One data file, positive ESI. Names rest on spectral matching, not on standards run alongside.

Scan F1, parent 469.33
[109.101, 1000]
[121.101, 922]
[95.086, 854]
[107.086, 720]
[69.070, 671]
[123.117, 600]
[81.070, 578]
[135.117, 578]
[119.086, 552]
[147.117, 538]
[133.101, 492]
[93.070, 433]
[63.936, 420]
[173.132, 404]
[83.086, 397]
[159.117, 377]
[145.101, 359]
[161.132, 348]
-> [M+H]+ of C30H44O4; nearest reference C1CC(C)(C(=O)O)CC2=C3CC(=O)C4C5(C)CCC(=O)C(C)(C)C5CCC4(C)C3(C)CCC12C, or a close isomer. tR 360 s.
Peak formulas, by exact mass: m/z 173.132 C13H17+; m/z 161.132 C12H17+; m/z 159.117 C12H15+; m/z 145.101 C11H13+; m/z 119.086 C9H11+; m/z 109.101 C8H13+; m/z 107.086 C8H11+; m/z 95.086 C7H11+; m/z 93.070 C7H9+; m/z 81.070 C6H9+; m/z 69.070 C5H9+

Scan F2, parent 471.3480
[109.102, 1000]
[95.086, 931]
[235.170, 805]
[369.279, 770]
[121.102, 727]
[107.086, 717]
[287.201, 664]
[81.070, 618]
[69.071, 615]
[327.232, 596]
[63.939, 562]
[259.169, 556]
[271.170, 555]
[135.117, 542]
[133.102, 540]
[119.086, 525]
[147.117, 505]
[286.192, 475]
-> Level 3: C30H46O4 | [M+H]+ | enoxolone or isomer | CC1(C(=O)O)CCC2(C)CCC3(C)C(=CC(=O)C4C5(C)CCC(O)C(C)(C)C5CCC43C)C2C1 Ambiguous: CC1(C(=O)O)CCC2(C)CCC3(C)C(=C2C1)CC(=O)C1C2(C)CCC(O)C(C)(C)C2CCC13C fits too. Belongs to Lipids and lipid-like molecules > Prenol lipids. tR 384 s.
Peak formulas, by exact mass: m/z 119.086 C9H11+; m/z 109.102 C8H13+; m/z 107.086 C8H11+; m/z 95.086 C7H11+; m/z 81.070 C6H9+; m/z 69.071 C5H9+

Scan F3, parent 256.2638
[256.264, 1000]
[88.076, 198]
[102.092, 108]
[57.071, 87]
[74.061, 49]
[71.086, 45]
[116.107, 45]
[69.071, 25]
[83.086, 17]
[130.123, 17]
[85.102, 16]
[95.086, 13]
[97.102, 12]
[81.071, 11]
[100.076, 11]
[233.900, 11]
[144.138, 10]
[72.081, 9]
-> Palmitamide, C16H33NO, [M+H]+, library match (level 2). SMILES C(CCC)CCCCCCCCCCCC(N)=O Lipid shorthand: FA 16:0 amide. Branching and double-bond position are not determined by this spectrum. Belongs to Lipids and lipid-like molecules > Fatty Acyls. tR 406 s.
Peak formulas, by exact mass: m/z 256.264 precursor; m/z 144.138 C8H18NO+ (C8H16 lost); m/z 130.123 C7H16NO+ (C9H18 lost); m/z 116.107 C6H14NO+ (C10H20 lost); m/z 102.092 C5H12NO+ (C11H22 lost); m/z 100.076 C5H10NO+ (C11H24 lost); m/z 97.102 C7H13+ (C9H21NO lost); m/z 95.086 C7H11+ (C9H23NO lost); m/z 88.076 C4H10NO+ (C12H24 lost); m/z 85.102 C6H13+ (C10H21NO lost); m/z 83.086 C6H11+ (C10H23NO lost); m/z 81.071 C6H9+ (C10H25NO lost); m/z 74.061 C3H8NO+ (C13H26 lost); m/z 71.086 C5H11+ (C11H23NO lost); m/z 69.071 C5H9+ (C11H25NO lost); m/z 57.071 C4H9+ (C12H25NO lost)

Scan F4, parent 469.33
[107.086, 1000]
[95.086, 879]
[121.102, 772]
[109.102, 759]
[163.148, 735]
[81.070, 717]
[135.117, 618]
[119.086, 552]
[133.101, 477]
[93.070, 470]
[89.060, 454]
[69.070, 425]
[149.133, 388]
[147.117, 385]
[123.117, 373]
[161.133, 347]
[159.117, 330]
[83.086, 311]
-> Level 3: C30H44O4 | [M+H]+ | CC1(C(=O)O)CCC2(C)CCC3(C)C(=C2C1)CC(=O)C1C2(C)CCC(=O)C(C)(C)C2CCC13C or isomer. tR 392 s.
Peak formulas, by exact mass: m/z 163.148 C12H19+; m/z 161.133 C12H17+; m/z 159.117 C12H15+; m/z 149.133 C11H17+; m/z 119.086 C9H11+; m/z 109.102 C8H13+; m/z 107.086 C8H11+; m/z 95.086 C7H11+; m/z 93.070 C7H9+; m/z 81.070 C6H9+; m/z 69.070 C5H9+

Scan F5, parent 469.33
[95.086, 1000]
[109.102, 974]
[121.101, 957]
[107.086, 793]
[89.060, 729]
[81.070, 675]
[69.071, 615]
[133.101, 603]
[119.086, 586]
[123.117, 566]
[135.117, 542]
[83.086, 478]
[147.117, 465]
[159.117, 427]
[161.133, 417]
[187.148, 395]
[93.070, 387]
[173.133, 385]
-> [M+H]+ of C30H44O4; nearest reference CC1(C(=O)O)CCC2(C)CCC3(C)C(=C2C1)CC(=O)C1C2(C)CCC(=O)C(C)(C)C2CCC13C, or a close isomer. tR 388 s.
Peak formulas, by exact mass: m/z 187.148 C14H19+; m/z 173.133 C13H17+; m/z 161.133 C12H17+; m/z 159.117 C12H15+; m/z 119.086 C9H11+; m/z 109.102 C8H13+; m/z 107.086 C8H11+; m/z 95.086 C7H11+; m/z 93.070 C7H9+; m/z 81.070 C6H9+; m/z 69.071 C5H9+

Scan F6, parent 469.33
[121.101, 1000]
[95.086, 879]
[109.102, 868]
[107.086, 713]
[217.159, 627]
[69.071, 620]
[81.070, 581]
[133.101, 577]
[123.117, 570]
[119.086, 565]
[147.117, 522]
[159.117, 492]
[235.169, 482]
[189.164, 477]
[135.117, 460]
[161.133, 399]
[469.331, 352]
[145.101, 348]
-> Level 3: C30H44O4 | [M+H]+ | CC1(C(=O)O)CCC2(C)CCC3(C)C(=C2C1)CC(=O)C1C2(C)CCC(=O)C(C)(C)C2CCC13C or isomer. tR 364 s.
Peak formulas, by exact mass: m/z 469.331 precursor; m/z 217.159 C15H21O+; m/z 189.164 C14H21+; m/z 161.133 C12H17+; m/z 159.117 C12H15+; m/z 145.101 C11H13+; m/z 119.086 C9H11+; m/z 109.102 C8H13+; m/z 107.086 C8H11+; m/z 95.086 C7H11+; m/z 81.070 C6H9+; m/z 69.071 C5H9+

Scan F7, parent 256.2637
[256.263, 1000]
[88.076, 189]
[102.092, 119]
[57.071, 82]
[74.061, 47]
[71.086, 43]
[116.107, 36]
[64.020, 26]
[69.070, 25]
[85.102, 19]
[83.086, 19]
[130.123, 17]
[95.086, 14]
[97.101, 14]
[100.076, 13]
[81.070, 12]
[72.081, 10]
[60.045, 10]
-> Level 2: Palmitamide | C16H33NO | [M+H]+ | CCCCCCCCCCCCCCCC(N)=O Branching and double-bond position are not determined by this spectrum. Class: Fatty Acyls. tR 412 s.
Peak formulas, by exact mass: m/z 256.263 precursor; m/z 130.123 C7H16NO+ (C9H18 lost); m/z 116.107 C6H14NO+ (C10H20 lost); m/z 102.092 C5H12NO+ (C11H22 lost); m/z 100.076 C5H10NO+ (C11H24 lost); m/z 97.101 C7H13+ (C9H21NO lost); m/z 95.086 C7H11+ (C9H23NO lost); m/z 88.076 C4H10NO+ (C12H24 lost); m/z 85.102 C6H13+ (C10H21NO lost); m/z 83.086 C6H11+ (C10H23NO lost); m/z 81.070 C6H9+ (C10H25NO lost); m/z 74.061 C3H8NO+ (C13H26 lost); m/z 71.086 C5H11+ (C11H23NO lost); m/z 69.070 C5H9+ (C11H25NO lost); m/z 57.071 C4H9+ (C12H25NO lost)

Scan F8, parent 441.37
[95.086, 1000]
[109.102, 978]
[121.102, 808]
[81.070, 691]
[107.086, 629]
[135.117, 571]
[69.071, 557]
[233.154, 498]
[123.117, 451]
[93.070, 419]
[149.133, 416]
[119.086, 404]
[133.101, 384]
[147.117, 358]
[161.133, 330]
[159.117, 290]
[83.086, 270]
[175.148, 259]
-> Putatively Protopanaxatriol (C30H52O4, [M+H-2H2O]+): CC(C)=CCCC(C)(O)C1CCC2(C)C1C(O)CC1C3(C)CCC(O)C(C)(C)C3C(O)CC12C. Compound class: Lipids and lipid-like molecules > Prenol lipids. tR 412 s.
Peak formulas, by exact mass: m/z 175.148 C13H19+; m/z 161.133 C12H17+; m/z 159.117 C12H15+; m/z 149.133 C11H17+; m/z 119.086 C9H11+; m/z 109.102 C8H13+; m/z 107.086 C8H11+; m/z 95.086 C7H11+; m/z 93.070 C7H9+; m/z 83.086 C6H11+; m/z 81.070 C6H9+; m/z 69.071 C5H9+

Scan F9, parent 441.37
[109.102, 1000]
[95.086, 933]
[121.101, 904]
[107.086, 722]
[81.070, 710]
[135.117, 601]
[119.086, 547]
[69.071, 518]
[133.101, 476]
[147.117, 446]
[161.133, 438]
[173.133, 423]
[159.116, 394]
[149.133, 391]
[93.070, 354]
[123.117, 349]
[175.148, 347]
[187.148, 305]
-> Putatively Protopanaxatriol (C30H52O4, [M+H-2H2O]+): CC(C)=CCCC(C)(O)C1CCC2(C)C1C(O)CC1C3(C)CCC(O)C(C)(C)C3C(O)CC12C. Belongs to Prenol lipids. tR 367 s.
Peak formulas, by exact mass: m/z 187.148 C14H19+; m/z 175.148 C13H19+; m/z 173.133 C13H17+; m/z 161.133 C12H17+; m/z 159.116 C12H15+; m/z 149.133 C11H17+; m/z 119.086 C9H11+; m/z 109.102 C8H13+; m/z 107.086 C8H11+; m/z 95.086 C7H11+; m/z 93.070 C7H9+; m/z 81.070 C6H9+; m/z 69.071 C5H9+

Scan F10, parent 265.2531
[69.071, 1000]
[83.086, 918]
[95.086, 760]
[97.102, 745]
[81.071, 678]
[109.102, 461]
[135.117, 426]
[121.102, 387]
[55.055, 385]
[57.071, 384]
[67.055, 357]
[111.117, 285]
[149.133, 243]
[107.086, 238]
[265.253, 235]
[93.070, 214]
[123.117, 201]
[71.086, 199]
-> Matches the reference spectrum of FA 18:1: C18H34O2, ion [M+H-H2O]+. (fatty acid). tR 411 s.
Peak formulas, by exact mass: m/z 265.253 precursor; m/z 149.133 C11H17+ (C7H16O lost); m/z 111.117 C8H15+ (C10H18O lost); m/z 109.102 C8H13+ (C10H20O lost); m/z 107.086 C8H11+ (C10H22O lost); m/z 97.102 C7H13+ (C11H20O lost); m/z 95.086 C7H11+ (C11H22O lost); m/z 93.070 C7H9+ (C11H24O lost); m/z 83.086 C6H11+ (C12H22O lost); m/z 81.071 C6H9+ (C12H24O lost); m/z 71.086 C5H11+ (C13H22O lost); m/z 69.071 C5H9+ (C13H24O lost); m/z 67.055 C5H7+ (C13H26O lost); m/z 57.071 C4H9+; m/z 55.055 C4H7+

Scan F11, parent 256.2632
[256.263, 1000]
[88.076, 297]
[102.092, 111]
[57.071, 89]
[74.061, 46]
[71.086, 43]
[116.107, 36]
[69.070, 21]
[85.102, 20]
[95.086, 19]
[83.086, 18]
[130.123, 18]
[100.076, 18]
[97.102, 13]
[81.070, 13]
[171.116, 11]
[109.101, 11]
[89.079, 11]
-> [M+H]+, C16H33NO, CCCCCCCCCCCCCCCC(N)=O, Palmitamide [level 2] Lipid shorthand: FA 16:0 amide. Chain isomers are possible. Class: Lipids and lipid-like molecules > Fatty Acyls. tR 398 s.
Peak formulas, by exact mass: m/z 256.263 precursor; m/z 130.123 C7H16NO+ (C9H18 lost); m/z 116.107 C6H14NO+ (C10H20 lost); m/z 109.101 C8H13+ (C8H21NO lost); m/z 102.092 C5H12NO+ (C11H22 lost); m/z 100.076 C5H10NO+ (C11H24 lost); m/z 97.102 C7H13+ (C9H21NO lost); m/z 95.086 C7H11+ (C9H23NO lost); m/z 88.076 C4H10NO+ (C12H24 lost); m/z 85.102 C6H13+ (C10H21NO lost); m/z 83.086 C6H11+ (C10H23NO lost); m/z 81.070 C6H9+ (C10H25NO lost); m/z 74.061 C3H8NO+ (C13H26 lost); m/z 71.086 C5H11+ (C11H23NO lost); m/z 69.070 C5H9+ (C11H25NO lost); m/z 57.071 C4H9+ (C12H25NO lost)

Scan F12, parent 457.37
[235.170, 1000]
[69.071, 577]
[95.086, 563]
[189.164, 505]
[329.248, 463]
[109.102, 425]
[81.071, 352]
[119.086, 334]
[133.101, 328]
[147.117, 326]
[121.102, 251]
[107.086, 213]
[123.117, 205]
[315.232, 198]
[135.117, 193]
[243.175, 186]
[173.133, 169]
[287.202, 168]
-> [M+H]+ of C30H48O3. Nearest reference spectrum Oleanolic acid, CC1(C)CCC2(C(=O)O)CCC3(C)C(=CCC4C5(C)CCC(O)C(C)(C)C5CCC43C)C2C1; the fit is partial, so an isomer is as likely. Class: Prenol lipids. tR 404 s.
Peak formulas, by exact mass: m/z 329.248 C22H33O2+ (C8H16O lost); m/z 287.202 C19H27O2+ (C11H22O lost); m/z 243.175 C17H23O+; m/z 235.170 C15H23O2+; m/z 189.164 C14H21+; m/z 173.133 C13H17+; m/z 119.086 C9H11+; m/z 109.102 C8H13+; m/z 107.086 C8H11+; m/z 95.086 C7H11+; m/z 81.071 C6H9+; m/z 69.071 C5H9+

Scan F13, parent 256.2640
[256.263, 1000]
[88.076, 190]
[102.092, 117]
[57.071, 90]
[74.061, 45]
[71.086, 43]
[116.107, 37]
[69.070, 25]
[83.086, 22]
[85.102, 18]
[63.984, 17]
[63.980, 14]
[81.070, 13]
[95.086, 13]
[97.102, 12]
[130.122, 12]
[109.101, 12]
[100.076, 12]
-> C16H33NO, seen as [M+H]+. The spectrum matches Palmitamide, CCCCCCCCCCCCCCCC(N)=O (MSI level 2). Chain, branch and double-bond positions are not determined. Belongs to Lipids and lipid-like molecules / Fatty Acyls. tR 395 s.
Peak formulas, by exact mass: m/z 256.263 precursor; m/z 130.122 C7H16NO+ (C9H18 lost); m/z 116.107 C6H14NO+ (C10H20 lost); m/z 109.101 C8H13+ (C8H21NO lost); m/z 102.092 C5H12NO+ (C11H22 lost); m/z 100.076 C5H10NO+ (C11H24 lost); m/z 97.102 C7H13+ (C9H21NO lost); m/z 95.086 C7H11+ (C9H23NO lost); m/z 88.076 C4H10NO+ (C12H24 lost); m/z 85.102 C6H13+ (C10H21NO lost); m/z 83.086 C6H11+ (C10H23NO lost); m/z 81.070 C6H9+ (C10H25NO lost); m/z 74.061 C3H8NO+ (C13H26 lost); m/z 71.086 C5H11+ (C11H23NO lost); m/z 69.070 C5H9+ (C11H25NO lost); m/z 57.071 C4H9+ (C12H25NO lost)

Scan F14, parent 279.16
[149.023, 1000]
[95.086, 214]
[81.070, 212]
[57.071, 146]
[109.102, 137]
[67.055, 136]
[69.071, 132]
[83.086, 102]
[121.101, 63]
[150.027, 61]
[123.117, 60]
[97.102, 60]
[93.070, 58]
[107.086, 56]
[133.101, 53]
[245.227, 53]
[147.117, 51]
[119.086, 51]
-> Tentative: Dibutyl phthalate (C16H22O4, [M+H]+), O=C(OCCCC)c1ccccc1C(=O)OCCCC, or a close isomer. (Benzenoids / Benzene and substituted derivatives). tR 365 s.
Peak formulas, by exact mass: m/z 149.023 C8H5O3+ (C8H18O lost); m/z 119.086 C9H11+ (C7H12O4 lost); m/z 109.102 C8H13+ (C8H10O4 lost); m/z 95.086 C7H11+ (C9H12O4 lost); m/z 93.070 C7H9+ (C9H14O4 lost); m/z 81.070 C6H9+ (C10H14O4 lost); m/z 69.071 C5H9+; m/z 67.055 C5H7+

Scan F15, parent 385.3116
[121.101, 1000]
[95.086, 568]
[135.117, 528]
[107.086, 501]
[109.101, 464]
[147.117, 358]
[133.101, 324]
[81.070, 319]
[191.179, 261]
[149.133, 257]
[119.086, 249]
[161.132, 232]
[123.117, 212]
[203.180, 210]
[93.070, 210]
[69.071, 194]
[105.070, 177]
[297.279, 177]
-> [M+H-2H2O]+ of Obeticholic acid (C26H44O4); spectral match. CCC1C(O)C2C3CCC(C(C)CCC(=O)O)C3(C)CCC2C2(C)CCC(O)CC12. Class: Steroids and steroid derivatives. tR 373 s.
Peak formulas, by exact mass: m/z 203.180 C15H23+ (C11H18O2 lost); m/z 191.179 C14H23+ (C12H18O2 lost); m/z 161.132 C12H17+; m/z 149.133 C11H17+; m/z 119.086 C9H11+; m/z 109.101 C8H13+; m/z 107.086 C8H11+; m/z 105.070 C8H9+; m/z 95.086 C7H11+; m/z 93.070 C7H9+; m/z 81.070 C6H9+

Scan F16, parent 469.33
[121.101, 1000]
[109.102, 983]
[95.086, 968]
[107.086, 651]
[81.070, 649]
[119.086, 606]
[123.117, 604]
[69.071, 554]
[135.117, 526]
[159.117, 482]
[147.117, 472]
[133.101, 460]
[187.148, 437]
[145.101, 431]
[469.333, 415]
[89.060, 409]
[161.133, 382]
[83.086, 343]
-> Level 3: C30H44O4 | [M+H]+ | CC1(C(=O)O)CCC2(C)CCC3(C)C(=C2C1)CC(=O)C1C2(C)CCC(=O)C(C)(C)C2CCC13C or isomer. tR 371 s.
Peak formulas, by exact mass: m/z 469.333 precursor; m/z 187.148 C14H19+; m/z 161.133 C12H17+; m/z 159.117 C12H15+; m/z 145.101 C11H13+; m/z 119.086 C9H11+; m/z 109.102 C8H13+; m/z 107.086 C8H11+; m/z 95.086 C7H11+; m/z 81.070 C6H9+; m/z 69.071 C5H9+

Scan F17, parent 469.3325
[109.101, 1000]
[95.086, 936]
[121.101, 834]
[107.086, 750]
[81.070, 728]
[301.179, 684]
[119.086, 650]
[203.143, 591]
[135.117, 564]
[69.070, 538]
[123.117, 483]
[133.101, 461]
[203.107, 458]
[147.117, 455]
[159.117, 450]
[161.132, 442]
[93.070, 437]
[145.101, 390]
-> [M+H]+ of C30H44O4; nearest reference CC1(C(=O)O)CCC2(C)CCC3(C)C(=C2C1)CC(=O)C1C2(C)CCC(=O)C(C)(C)C2CCC13C, or a close isomer. tR 368 s.
Peak formulas, by exact mass: m/z 161.132 C12H17+; m/z 159.117 C12H15+; m/z 145.101 C11H13+; m/z 119.086 C9H11+; m/z 109.101 C8H13+; m/z 107.086 C8H11+; m/z 95.086 C7H11+; m/z 93.070 C7H9+; m/z 81.070 C6H9+; m/z 69.070 C5H9+

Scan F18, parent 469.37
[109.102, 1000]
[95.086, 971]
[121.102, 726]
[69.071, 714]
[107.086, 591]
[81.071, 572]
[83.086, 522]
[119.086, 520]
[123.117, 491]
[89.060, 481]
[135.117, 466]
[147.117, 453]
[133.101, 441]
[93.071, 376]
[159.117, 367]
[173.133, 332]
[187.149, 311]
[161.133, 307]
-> Level 3: C31H48O3 | [M+H]+ | Dehydroeburicoic acid or isomer | C=C(CCC(C(=O)O)C1CCC2(C)C3=CCC4C(C)(CCC(O)C4(C)C)C3=CCC12C)C(C)C The spectrum does not separate it from methyl betulonate (C=C(C)C1CCC2(C(=O)OC)CCC3(C)C(CCC4C5(C)CCC(=O)C(C)(C)C5CCC43C)C12). Compound class: Steroids and steroid derivatives. tR 387 s.
Peak formulas, by exact mass: m/z 187.149 C14H19+; m/z 173.133 C13H17+; m/z 161.133 C12H17+; m/z 159.117 C12H15+; m/z 119.086 C9H11+; m/z 109.102 C8H13+; m/z 107.086 C8H11+; m/z 95.086 C7H11+; m/z 93.071 C7H9+; m/z 83.086 C6H11+; m/z 81.071 C6H9+; m/z 69.071 C5H9+

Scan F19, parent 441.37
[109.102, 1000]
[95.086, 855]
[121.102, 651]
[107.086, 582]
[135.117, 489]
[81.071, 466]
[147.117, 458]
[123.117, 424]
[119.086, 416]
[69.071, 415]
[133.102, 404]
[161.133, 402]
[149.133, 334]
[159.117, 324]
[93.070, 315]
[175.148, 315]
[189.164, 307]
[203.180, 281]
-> Neutral formula C30H52O4 ([M+H-2H2O]+); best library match Protopanaxatriol, SMILES CC(C)=CCCC(C)(O)C1CCC2(C)C1C(O)CC1C3(C)CCC(O)C(C)(C)C3C(O)CC12C. (Lipids and lipid-like molecules / Prenol lipids). tR 380 s.
Peak formulas, by exact mass: m/z 189.164 C14H21+; m/z 175.148 C13H19+; m/z 161.133 C12H17+; m/z 159.117 C12H15+; m/z 149.133 C11H17+; m/z 119.086 C9H11+; m/z 109.102 C8H13+; m/z 107.086 C8H11+; m/z 95.086 C7H11+; m/z 93.070 C7H9+; m/z 81.071 C6H9+; m/z 69.071 C5H9+

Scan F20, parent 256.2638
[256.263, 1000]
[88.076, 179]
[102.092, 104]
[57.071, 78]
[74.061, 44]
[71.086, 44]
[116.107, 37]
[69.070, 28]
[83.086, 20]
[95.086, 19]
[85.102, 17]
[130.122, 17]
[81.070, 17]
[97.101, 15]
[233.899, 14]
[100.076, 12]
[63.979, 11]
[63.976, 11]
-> C16H33NO, seen as [M+H]+. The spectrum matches Palmitamide, O=C(N)CCCCCCCCCCCCCCC (MSI level 2). Shorthand FA 16:0 amide. Branching and double-bond position are not determined by this spectrum. Compound class: Lipids and lipid-like molecules > Fatty Acyls. tR 391 s.
Peak formulas, by exact mass: m/z 256.263 precursor; m/z 130.122 C7H16NO+ (C9H18 lost); m/z 116.107 C6H14NO+ (C10H20 lost); m/z 102.092 C5H12NO+ (C11H22 lost); m/z 100.076 C5H10NO+ (C11H24 lost); m/z 97.101 C7H13+ (C9H21NO lost); m/z 95.086 C7H11+ (C9H23NO lost); m/z 88.076 C4H10NO+ (C12H24 lost); m/z 85.102 C6H13+ (C10H21NO lost); m/z 83.086 C6H11+ (C10H23NO lost); m/z 81.070 C6H9+ (C10H25NO lost); m/z 74.061 C3H8NO+ (C13H26 lost); m/z 71.086 C5H11+ (C11H23NO lost); m/z 69.070 C5H9+ (C11H25NO lost); m/z 57.071 C4H9+ (C12H25NO lost)

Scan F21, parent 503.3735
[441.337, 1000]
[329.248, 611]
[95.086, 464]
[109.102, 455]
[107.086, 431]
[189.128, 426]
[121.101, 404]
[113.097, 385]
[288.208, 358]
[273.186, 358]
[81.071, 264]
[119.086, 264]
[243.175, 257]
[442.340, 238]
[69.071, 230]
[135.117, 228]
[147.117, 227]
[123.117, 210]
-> No confident match or formula. tR 358 s.

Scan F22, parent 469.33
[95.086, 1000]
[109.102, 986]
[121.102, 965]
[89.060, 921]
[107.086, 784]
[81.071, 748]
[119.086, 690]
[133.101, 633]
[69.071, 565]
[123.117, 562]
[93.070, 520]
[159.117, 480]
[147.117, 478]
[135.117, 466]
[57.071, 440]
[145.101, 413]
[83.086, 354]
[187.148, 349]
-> C30H44O4, [M+H]+: CC1(C(=O)O)CCC2(C)CCC3(C)C(=C2C1)CC(=O)C1C2(C)CCC(=O)C(C)(C)C2CCC13C or an isomer (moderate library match). tR 382 s.
Peak formulas, by exact mass: m/z 187.148 C14H19+; m/z 159.117 C12H15+; m/z 145.101 C11H13+; m/z 119.086 C9H11+; m/z 109.102 C8H13+; m/z 107.086 C8H11+; m/z 95.086 C7H11+; m/z 93.070 C7H9+; m/z 81.071 C6H9+; m/z 69.071 C5H9+

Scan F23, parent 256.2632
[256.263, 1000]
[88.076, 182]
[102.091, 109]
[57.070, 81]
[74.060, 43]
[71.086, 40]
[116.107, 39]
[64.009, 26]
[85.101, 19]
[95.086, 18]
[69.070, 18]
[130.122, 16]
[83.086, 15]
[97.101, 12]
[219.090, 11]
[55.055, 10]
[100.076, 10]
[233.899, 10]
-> Putatively Palmitamide (C16H33NO, [M+H]+): CCCCCCCCCCCCCCCC(N)=O Shorthand FA 16:0 amide. Chain isomers are possible. Compound class: Lipids and lipid-like molecules > Fatty Acyls. tR 409 s.
Peak formulas, by exact mass: m/z 256.263 precursor; m/z 130.122 C7H16NO+ (C9H18 lost); m/z 116.107 C6H14NO+ (C10H20 lost); m/z 102.091 C5H12NO+ (C11H22 lost); m/z 100.076 C5H10NO+ (C11H24 lost); m/z 97.101 C7H13+ (C9H21NO lost); m/z 95.086 C7H11+ (C9H23NO lost); m/z 88.076 C4H10NO+ (C12H24 lost); m/z 85.101 C6H13+ (C10H21NO lost); m/z 83.086 C6H11+ (C10H23NO lost); m/z 74.060 C3H8NO+ (C13H26 lost); m/z 71.086 C5H11+ (C11H23NO lost); m/z 69.070 C5H9+ (C11H25NO lost); m/z 57.070 C4H9+ (C12H25NO lost); m/z 55.055 C4H7+

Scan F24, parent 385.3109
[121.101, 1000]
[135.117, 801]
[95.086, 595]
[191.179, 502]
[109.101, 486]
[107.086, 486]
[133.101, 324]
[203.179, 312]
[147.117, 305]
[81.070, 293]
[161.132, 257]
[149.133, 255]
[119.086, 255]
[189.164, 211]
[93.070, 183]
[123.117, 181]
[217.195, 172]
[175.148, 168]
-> [M+H-2H2O]+ of Obeticholic acid (C26H44O4); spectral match. CCC1C(O)C2C3CCC(C(C)CCC(=O)O)C3(C)CCC2C2(C)CCC(O)CC12. Class: Lipids and lipid-like molecules / Steroids and steroid derivatives. tR 365 s.
Peak formulas, by exact mass: m/z 203.179 C15H23+ (C11H18O2 lost); m/z 191.179 C14H23+ (C12H18O2 lost); m/z 189.164 C14H21+ (C12H20O2 lost); m/z 175.148 C13H19+; m/z 161.132 C12H17+; m/z 149.133 C11H17+; m/z 119.086 C9H11+; m/z 109.101 C8H13+; m/z 107.086 C8H11+; m/z 95.086 C7H11+; m/z 93.070 C7H9+; m/z 81.070 C6H9+

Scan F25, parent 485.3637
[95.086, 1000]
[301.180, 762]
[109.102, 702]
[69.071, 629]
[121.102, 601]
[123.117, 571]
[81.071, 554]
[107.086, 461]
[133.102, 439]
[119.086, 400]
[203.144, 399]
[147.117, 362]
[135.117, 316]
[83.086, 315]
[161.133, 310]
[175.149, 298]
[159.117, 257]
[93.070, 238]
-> Level 3: C31H48O4 | [M+H]+ | C12(C)CCC(O)C(C)(C)C1CCC1(C)C2C(=O)CC2=C3CC(C)(C(=O)OC)CCC3(C)CCC21C or isomer Ambiguous: Methyl glycyrrhetinate (COC(=O)C1(C)CCC2(C)CCC3(C)C(=CC(=O)C4C5(C)CCC(O)C(C)(C)C5CCC43C)C2C1) fits too. tR 387 s.
Peak formulas, by exact mass: m/z 175.149 C13H19+; m/z 161.133 C12H17+; m/z 159.117 C12H15+; m/z 119.086 C9H11+; m/z 109.102 C8H13+; m/z 107.086 C8H11+; m/z 95.086 C7H11+; m/z 93.070 C7H9+; m/z 83.086 C6H11+; m/z 81.071 C6H9+; m/z 69.071 C5H9+

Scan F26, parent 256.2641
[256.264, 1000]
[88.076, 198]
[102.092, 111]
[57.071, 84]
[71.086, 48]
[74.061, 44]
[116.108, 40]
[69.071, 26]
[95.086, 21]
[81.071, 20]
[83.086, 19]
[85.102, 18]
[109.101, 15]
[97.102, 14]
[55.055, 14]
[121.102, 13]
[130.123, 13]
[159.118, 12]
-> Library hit: Palmitamide; C16H33NO; [M+H]+; CCCCCCCCCCCCCCCC(N)=O. Shorthand FA 16:0 amide. The spectrum does not place double bonds or branches. Class: Fatty Acyls. tR 387 s.
Peak formulas, by exact mass: m/z 256.264 precursor; m/z 130.123 C7H16NO+ (C9H18 lost); m/z 116.108 C6H14NO+ (C10H20 lost); m/z 109.101 C8H13+ (C8H21NO lost); m/z 102.092 C5H12NO+ (C11H22 lost); m/z 97.102 C7H13+ (C9H21NO lost); m/z 95.086 C7H11+ (C9H23NO lost); m/z 88.076 C4H10NO+ (C12H24 lost); m/z 85.102 C6H13+ (C10H21NO lost); m/z 83.086 C6H11+ (C10H23NO lost); m/z 81.071 C6H9+ (C10H25NO lost); m/z 74.061 C3H8NO+ (C13H26 lost); m/z 71.086 C5H11+ (C11H23NO lost); m/z 69.071 C5H9+ (C11H25NO lost); m/z 57.071 C4H9+ (C12H25NO lost); m/z 55.055 C4H7+

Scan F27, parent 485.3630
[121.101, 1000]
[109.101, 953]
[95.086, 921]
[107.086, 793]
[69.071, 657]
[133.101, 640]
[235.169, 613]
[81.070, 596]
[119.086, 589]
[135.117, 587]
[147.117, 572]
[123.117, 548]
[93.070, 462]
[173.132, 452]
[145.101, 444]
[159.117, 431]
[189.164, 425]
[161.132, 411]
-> C31H48O4, [M+H]+: COC(=O)C1(C)CCC2(C)CCC3(C)C(=C2C1)CC(=O)C1C2(C)CCC(O)C(C)(C)C2CCC13C or an isomer (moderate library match). The spectrum does not separate it from Methyl glycyrrhetinate (COC(=O)C1(C)CCC2(C)CCC3(C)C(=CC(=O)C4C5(C)CCC(O)C(C)(C)C5CCC43C)C2C1). tR 383 s.
Peak formulas, by exact mass: m/z 235.169 C15H23O2+; m/z 189.164 C14H21+; m/z 173.132 C13H17+; m/z 161.132 C12H17+; m/z 159.117 C12H15+; m/z 145.101 C11H13+; m/z 119.086 C9H11+; m/z 109.101 C8H13+; m/z 107.086 C8H11+; m/z 95.086 C7H11+; m/z 93.070 C7H9+; m/z 81.070 C6H9+; m/z 69.071 C5H9+

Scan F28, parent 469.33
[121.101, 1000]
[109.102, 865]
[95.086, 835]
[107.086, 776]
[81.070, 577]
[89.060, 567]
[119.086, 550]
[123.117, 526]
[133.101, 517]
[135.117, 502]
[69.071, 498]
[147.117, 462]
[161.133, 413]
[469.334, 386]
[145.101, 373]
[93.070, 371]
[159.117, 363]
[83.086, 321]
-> [M+H]+ of C30H44O4; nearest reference C1CC2(C)C(CCC3(C)C2C(=O)CC2=C4CC(C)(C(=O)O)CCC4(C)CCC23C)C(C)(C)C1=O, or a close isomer. tR 375 s.
Peak formulas, by exact mass: m/z 469.334 precursor; m/z 161.133 C12H17+; m/z 159.117 C12H15+; m/z 145.101 C11H13+; m/z 119.086 C9H11+; m/z 109.102 C8H13+; m/z 107.086 C8H11+; m/z 95.086 C7H11+; m/z 93.070 C7H9+; m/z 81.070 C6H9+; m/z 69.071 C5H9+

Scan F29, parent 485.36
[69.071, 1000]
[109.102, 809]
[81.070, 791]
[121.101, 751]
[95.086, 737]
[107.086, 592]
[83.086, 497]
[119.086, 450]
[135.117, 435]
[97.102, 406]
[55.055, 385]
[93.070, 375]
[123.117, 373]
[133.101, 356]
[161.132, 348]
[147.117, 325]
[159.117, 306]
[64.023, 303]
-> C31H48O4, [M+H]+: COC(=O)C1(C)CCC2(C)CCC3(C)C(=C2C1)CC(=O)C1C2(C)CCC(O)C(C)(C)C2CCC13C or an isomer (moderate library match). Could also be Methyl glycyrrhetinate (COC(=O)C1(C)CCC2(C)CCC3(C)C(=CC(=O)C4C5(C)CCC(O)C(C)(C)C5CCC43C)C2C1). tR 403 s.
Peak formulas, by exact mass: m/z 161.132 C12H17+; m/z 159.117 C12H15+; m/z 119.086 C9H11+; m/z 109.102 C8H13+; m/z 107.086 C8H11+; m/z 95.086 C7H11+; m/z 93.070 C7H9+; m/z 83.086 C6H11+; m/z 81.070 C6H9+; m/z 69.071 C5H9+

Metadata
Organism: Euphorbiaceae
MS platform: Q-Exactive Plus
Preparation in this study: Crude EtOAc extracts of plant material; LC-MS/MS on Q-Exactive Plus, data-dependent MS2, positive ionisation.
Material: plant crude extract
Method: Q-Exactive Plus, ddMS2, positive mode
Extract: ethyl acetate
Setting: New Caledonia
Title: New Caledonian Euphorbiaceae part2
